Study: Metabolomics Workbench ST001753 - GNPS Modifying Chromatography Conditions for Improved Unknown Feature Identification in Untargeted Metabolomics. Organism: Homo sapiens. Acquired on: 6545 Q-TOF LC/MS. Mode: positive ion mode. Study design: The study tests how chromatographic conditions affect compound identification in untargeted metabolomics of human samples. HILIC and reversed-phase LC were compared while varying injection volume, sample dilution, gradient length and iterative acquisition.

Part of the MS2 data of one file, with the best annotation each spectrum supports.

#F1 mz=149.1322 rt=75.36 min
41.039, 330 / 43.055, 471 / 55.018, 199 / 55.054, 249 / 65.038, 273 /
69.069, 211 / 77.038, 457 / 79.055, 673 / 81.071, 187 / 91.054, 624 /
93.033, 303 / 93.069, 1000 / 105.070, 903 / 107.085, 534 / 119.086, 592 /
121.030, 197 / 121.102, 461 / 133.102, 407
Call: The ion is C11H17+. (p = 1.00).
Annotated peaks: 41.039 C3H5+ | 43.055 C3H7+ | 55.054 C4H7+ loss of C7H10 | 65.038 C5H5+ loss of C6H12 | 69.069 C5H9+ loss of C6H8 | 77.038 C6H5+ loss of C5H12 | 79.055 C6H7+ loss of C5H10 | 91.054 C7H7+ loss of C4H10 | 93.069 C7H9+ loss of C4H8 | 105.070 C8H9+ loss of C3H8 | 107.085 C8H11+ loss of C3H6 | 119.086 C9H11+ loss of C2H6 | 121.102 C9H13+ loss of C2H4

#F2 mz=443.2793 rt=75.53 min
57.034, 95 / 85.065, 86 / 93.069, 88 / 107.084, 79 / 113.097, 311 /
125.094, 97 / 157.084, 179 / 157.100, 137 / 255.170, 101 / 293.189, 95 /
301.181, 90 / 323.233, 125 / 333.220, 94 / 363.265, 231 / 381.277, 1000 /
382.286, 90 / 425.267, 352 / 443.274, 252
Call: The ion is C27H39O5+. (p = 0.91).
Annotated peaks: 57.034 C3H5O+ | 85.065 C5H9O+ | 93.069 C7H9+ | 113.097 C7H13O+ | 293.189 C21H25O+ | 333.220 C24H29O+ | 381.277 C26H37O2+ loss of CH2O3 | 425.267 C27H37O4+ loss of H2O | 443.274 C27H39O5+ precursor

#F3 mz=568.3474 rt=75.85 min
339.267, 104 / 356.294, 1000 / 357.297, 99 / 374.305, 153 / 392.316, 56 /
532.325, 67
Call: Ion C30H50NO9+, likely [M+H]+ of C30H49NO9; structure open. Likely class: Steroids and steroid derivatives. (p = 0.94).
Possible structures for C30H49NO9 [M+H]+ (probability): 0.20 CC(CCC(N)=O)C1CCC2C3CCC4CC(OC5OC(C(=O)O)C(O)C(O)C5O)CCC4(C)C3CC(O)C12C (in silico) | 0.80 other
Annotated peaks: 339.267 C24H35O+ | 356.294 C24H38NO+ | 374.305 C24H40NO2+ | 392.316 C24H42NO3+ | 532.325 C30H46NO7+ loss of 2 H2O

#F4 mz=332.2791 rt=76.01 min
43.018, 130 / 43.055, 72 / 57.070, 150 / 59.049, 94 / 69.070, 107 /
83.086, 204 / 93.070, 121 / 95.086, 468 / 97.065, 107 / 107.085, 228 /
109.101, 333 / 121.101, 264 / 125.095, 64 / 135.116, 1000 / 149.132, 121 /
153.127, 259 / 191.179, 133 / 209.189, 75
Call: Ion C18H38NO4+, likely [M+NH4]+ of C18H34O4; structure open. (p = 0.88).
Possible structures for C18H34O4 [M+NH4]+ (probability): 0.29 CC(C)CC(C)(C#CC(C)(CC(C)C)OCCO)OCCO | 0.71 other
Annotated peaks: 43.018 C2H3O+ | 43.055 C3H7+ | 57.070 C4H9+ | 59.049 C3H7O+ | 69.070 C5H9+ | 83.086 C6H11+ | 93.070 C7H9+ | 95.086 C7H11+ | 97.065 C6H9O+ | 107.085 C8H11+ | 109.101 C8H13+ | 121.101 C9H13+ | 125.095 C8H13O+ | 135.116 C10H15+ | 149.132 C11H17+ | 153.127 C10H17O+

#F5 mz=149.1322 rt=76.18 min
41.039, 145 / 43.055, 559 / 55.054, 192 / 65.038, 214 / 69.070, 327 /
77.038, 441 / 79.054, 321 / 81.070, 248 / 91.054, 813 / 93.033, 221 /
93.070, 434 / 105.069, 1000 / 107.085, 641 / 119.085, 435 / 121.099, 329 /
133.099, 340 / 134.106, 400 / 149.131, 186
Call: The ion is C11H17+. (p = 1.00).
Annotated peaks: 41.039 C3H5+ | 43.055 C3H7+ | 55.054 C4H7+ loss of C7H10 | 65.038 C5H5+ loss of C6H12 | 69.070 C5H9+ loss of C6H8 | 77.038 C6H5+ loss of C5H12 | 79.054 C6H7+ loss of C5H10 | 81.070 C6H9+ loss of C5H8 | 91.054 C7H7+ loss of C4H10 | 93.070 C7H9+ loss of C4H8 | 105.069 C8H9+ loss of C3H8 | 107.085 C8H11+ loss of C3H6 | 119.085 C9H11+ loss of C2H6 | 149.131 C11H17+ precursor

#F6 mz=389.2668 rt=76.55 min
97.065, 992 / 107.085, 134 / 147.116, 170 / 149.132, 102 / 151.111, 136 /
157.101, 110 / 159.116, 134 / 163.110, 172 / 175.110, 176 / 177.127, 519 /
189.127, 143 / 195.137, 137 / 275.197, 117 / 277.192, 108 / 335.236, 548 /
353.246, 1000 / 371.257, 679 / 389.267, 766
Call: The ion is C24H37O4+. Likely class: Steroids and steroid derivatives. (p = 1.00).
Annotated peaks: 97.065 C6H9O+ | 107.085 C8H11+ | 147.116 C11H15+ | 149.132 C11H17+ | 151.111 C10H15O+ | 157.101 C12H13+ | 159.116 C12H15+ | 163.110 C11H15O+ | 177.127 C12H17O+ | 189.127 C13H17O+ | 195.137 C12H19O2+ | 335.236 C24H31O+ loss of 3 H2O | 353.246 C24H33O2+ loss of 2 H2O | 371.257 C24H35O3+ loss of H2O | 389.267 C24H37O4+ precursor

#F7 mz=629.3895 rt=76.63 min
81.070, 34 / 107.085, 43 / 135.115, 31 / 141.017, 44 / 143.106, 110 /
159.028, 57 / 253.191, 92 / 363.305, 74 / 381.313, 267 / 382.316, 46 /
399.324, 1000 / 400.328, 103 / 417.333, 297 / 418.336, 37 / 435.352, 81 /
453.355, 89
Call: Ion C33H57O11+, likely [M+H]+ of C33H56O11; structure open. Likely class: Steroids and steroid derivatives. (p = 0.94).
Annotated peaks: 107.085 C8H11+ | 141.017 C6H5O4+ | 143.106 C8H15O2+ | 159.028 C6H7O5+ | 399.324 C27H43O2+ | 417.333 C27H45O3+ | 453.355 C27H49O5+

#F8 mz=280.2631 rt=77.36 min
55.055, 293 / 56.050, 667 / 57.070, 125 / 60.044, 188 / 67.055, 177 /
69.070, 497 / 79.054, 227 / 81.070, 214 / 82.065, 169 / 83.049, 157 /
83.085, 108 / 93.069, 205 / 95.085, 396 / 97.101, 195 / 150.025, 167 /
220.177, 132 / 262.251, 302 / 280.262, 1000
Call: The ion is C18H34NO+. (p = 0.99).
Annotated peaks: 55.055 C4H7+ | 56.050 C3H6N+ | 57.070 C4H9+ | 60.044 C2H6NO+ | 67.055 C5H7+ | 69.070 C5H9+ | 79.054 C6H7+ | 81.070 C6H9+ | 82.065 C5H8N+ | 83.049 C5H7O+ | 83.085 C6H11+ | 93.069 C7H9+ | 95.085 C7H11+ | 97.101 C7H13+ | 262.251 C18H32N+ loss of H2O | 280.262 C18H34NO+ precursor

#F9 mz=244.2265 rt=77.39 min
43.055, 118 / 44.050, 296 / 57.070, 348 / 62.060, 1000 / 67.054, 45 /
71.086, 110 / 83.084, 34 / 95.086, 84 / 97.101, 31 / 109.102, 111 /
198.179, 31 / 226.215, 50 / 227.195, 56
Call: [M+H]+ of NAE 12:0, C14H29NO2 (rule-based lipid annotation).
Annotated peaks: 43.055 C3H7+ | 44.050 C2H6N+ | 57.070 C4H9+ | 62.060 C2H8NO+ | 67.054 C5H7+ | 71.086 C5H11+ | 95.086 C7H11+ | 109.102 C8H13+

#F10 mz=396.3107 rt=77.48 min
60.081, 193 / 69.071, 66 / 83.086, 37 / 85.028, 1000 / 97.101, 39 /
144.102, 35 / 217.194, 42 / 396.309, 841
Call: The ion is C23H42NO4+. Likely class: Fatty Acyls. (p = 1.00).
Annotated peaks: 60.081 C3H10N+ | 69.071 C5H9+ | 85.028 C4H5O2+ | 217.194 C16H25+ | 396.309 C23H42NO4+ precursor

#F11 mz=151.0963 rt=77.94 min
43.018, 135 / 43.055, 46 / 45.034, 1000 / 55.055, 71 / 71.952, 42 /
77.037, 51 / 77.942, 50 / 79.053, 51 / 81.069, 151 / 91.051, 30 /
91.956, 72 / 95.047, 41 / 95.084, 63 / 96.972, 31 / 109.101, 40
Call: Ion C6H15O4+, likely [M+H]+ of C6H14O4; structure open. (p = 0.90).
Annotated peaks: 43.018 C2H3O+ | 43.055 C3H7+ | 45.034 C2H5O+ | 55.055 C4H7+ loss of C2H8O4 | 79.053 C6H7+ loss of H8O4

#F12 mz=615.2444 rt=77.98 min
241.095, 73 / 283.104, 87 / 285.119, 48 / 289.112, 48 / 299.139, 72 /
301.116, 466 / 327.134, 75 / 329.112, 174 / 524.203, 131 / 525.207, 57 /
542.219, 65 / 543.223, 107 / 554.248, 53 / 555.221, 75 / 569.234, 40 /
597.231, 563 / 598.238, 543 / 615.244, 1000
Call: Ion C33H35N4O8+, likely [M+H]+ of C33H34N4O8; structure open. (p = 0.90).
Annotated peaks: 241.095 C11H15NO5+• | 285.119 C11H17N4O5+ | 289.112 C10H17N4O6+ | 299.139 C17H19N2O3+ | 301.116 C16H17N2O4+ | 327.134 C18H19N2O4+ | 329.112 C17H17N2O5+ | 543.223 C30H31N4O6+ loss of C3H4O2 | 555.221 C31H31N4O6+ loss of C2H4O2 | 597.231 C33H33N4O7+ loss of H2O | 598.238 C33H34N4O7+• | 615.244 C33H35N4O8+ precursor
